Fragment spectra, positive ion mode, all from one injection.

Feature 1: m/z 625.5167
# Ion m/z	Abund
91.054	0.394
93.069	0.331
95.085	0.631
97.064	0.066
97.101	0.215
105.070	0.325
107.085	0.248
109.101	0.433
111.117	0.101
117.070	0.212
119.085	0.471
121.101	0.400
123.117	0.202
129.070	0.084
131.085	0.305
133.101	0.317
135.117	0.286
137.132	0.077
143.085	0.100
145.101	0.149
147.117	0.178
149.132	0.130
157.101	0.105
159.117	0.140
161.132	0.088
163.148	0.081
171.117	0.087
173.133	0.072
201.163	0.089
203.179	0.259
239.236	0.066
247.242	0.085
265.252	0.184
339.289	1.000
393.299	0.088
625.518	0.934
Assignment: C41H69O4+; most likely C41H70O5 as [M+H-H2O]+. No structure assigned. Observed at 71.4 min.
Assigned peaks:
91.054 C7H7+
93.069 C7H9+
95.085 C7H11+
97.064 C6H9O+
97.101 C7H13+
105.070 C8H9+
107.085 C8H11+
109.101 C8H13+
111.117 C8H15+
117.070 C9H9+
119.085 C9H11+
121.101 C9H13+
123.117 C9H15+
129.070 C10H9+
131.085 C10H11+
133.101 C10H13+
135.117 C10H15+
137.132 C10H17+
143.085 C11H11+
145.101 C11H13+
147.117 C11H15+
149.132 C11H17+
157.101 C12H13+
159.117 C12H15+
161.132 C12H17+
163.148 C12H19+
171.117 C13H15+
173.133 C13H17+
201.163 C15H21+
203.179 C15H23+
239.236 C16H31O+
247.242 C18H31+
265.252 C18H33O+
339.289 C21H39O3+
393.299 C24H41O4+
625.518 C41H69O4+ (precursor)

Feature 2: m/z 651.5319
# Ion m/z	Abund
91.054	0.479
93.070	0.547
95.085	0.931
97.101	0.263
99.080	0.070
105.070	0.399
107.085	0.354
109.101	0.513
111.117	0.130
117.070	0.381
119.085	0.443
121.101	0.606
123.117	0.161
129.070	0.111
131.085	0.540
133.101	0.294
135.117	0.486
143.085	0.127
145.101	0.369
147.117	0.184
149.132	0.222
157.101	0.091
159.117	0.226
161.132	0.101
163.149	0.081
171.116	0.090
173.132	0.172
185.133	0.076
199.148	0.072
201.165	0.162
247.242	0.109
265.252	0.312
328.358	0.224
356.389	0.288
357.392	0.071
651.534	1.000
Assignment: Composition C43H71O4+; not identified further. Observed at 71.5 min.
Assigned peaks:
91.054 C7H7+
93.070 C7H9+
95.085 C7H11+
97.101 C7H13+
99.080 C6H11O+
105.070 C8H9+
107.085 C8H11+
109.101 C8H13+
111.117 C8H15+
117.070 C9H9+
119.085 C9H11+
121.101 C9H13+
123.117 C9H15+
129.070 C10H9+
131.085 C10H11+
133.101 C10H13+
135.117 C10H15+
143.085 C11H11+
145.101 C11H13+
147.117 C11H15+
149.132 C11H17+
157.101 C12H13+
159.117 C12H15+
161.132 C12H17+
163.149 C12H19+
171.116 C13H15+
173.132 C13H17+
185.133 C14H17+
199.148 C15H19+
247.242 C18H31+
265.252 C18H33O+
651.534 C43H71O4+ (precursor)

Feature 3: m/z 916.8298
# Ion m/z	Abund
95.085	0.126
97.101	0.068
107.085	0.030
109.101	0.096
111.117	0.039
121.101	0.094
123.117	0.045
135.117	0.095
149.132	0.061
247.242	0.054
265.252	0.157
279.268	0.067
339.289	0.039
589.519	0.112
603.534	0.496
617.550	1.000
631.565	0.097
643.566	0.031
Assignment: triacylglycerol; TG 55:3; C58H106O6; [M+NH4]+. Sum composition; the individual chains are not resolved. Observed at 71.6 min.
Assigned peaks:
95.085 C7H11+
97.101 C7H13+
109.101 C8H13+
121.101 C9H13+
123.117 C9H15+
135.117 C10H15+
149.132 C11H17+
247.242 C18H31+
265.252 C18H33O+
279.268 C19H35O+
589.519 C38H69O4+
603.534 C39H71O4+
617.550 C40H73O4+
631.565 C41H75O4+

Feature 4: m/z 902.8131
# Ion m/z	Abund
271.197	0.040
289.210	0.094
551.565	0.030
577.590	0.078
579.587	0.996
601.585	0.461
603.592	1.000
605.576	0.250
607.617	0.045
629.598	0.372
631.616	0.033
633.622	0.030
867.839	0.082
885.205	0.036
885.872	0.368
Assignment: Composition C57H108NO6+; not identified further. Observed at 71.7 min.
Assigned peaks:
577.590 C39H77O2+
579.587 C42H75+
607.617 C44H79+

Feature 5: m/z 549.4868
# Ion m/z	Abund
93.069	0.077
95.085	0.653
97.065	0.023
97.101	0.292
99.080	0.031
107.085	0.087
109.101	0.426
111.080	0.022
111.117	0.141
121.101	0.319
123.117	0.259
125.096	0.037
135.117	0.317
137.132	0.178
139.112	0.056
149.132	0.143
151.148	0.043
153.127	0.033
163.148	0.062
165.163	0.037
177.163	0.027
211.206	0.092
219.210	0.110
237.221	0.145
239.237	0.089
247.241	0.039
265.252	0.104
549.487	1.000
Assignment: Composition C35H65O4+; not identified further. Likely class: Glycerolipids. Observed at 71.7 min.
Assigned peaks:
93.069 C7H9+
95.085 C7H11+
97.101 C7H13+
99.080 C6H11O+
107.085 C8H11+
109.101 C8H13+
111.117 C8H15+
121.101 C9H13+
123.117 C9H15+
125.096 C8H13O+
135.117 C10H15+
137.132 C10H17+
139.112 C9H15O+
149.132 C11H17+
151.148 C11H19+
153.127 C10H17O+
163.148 C12H19+
165.163 C12H21+
177.163 C13H21+
211.206 C14H27O+
219.210 C16H27+
237.221 C16H29O+
239.237 C16H31O+
247.241 C18H31+
265.252 C18H33O+
549.487 C35H65O4+ (precursor)

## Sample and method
Organism or sample type: Homo sapiens
Instrument: LTQ Orbitrap Velos
Preparation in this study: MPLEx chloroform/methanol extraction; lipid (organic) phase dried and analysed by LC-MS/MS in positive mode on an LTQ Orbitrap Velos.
Sample metadata: treatment: MERS-CoV delta4b mutant infection; method: lipidomics, positive mode; time: 12 hours; material: Calu-3 2B4 cells
Title: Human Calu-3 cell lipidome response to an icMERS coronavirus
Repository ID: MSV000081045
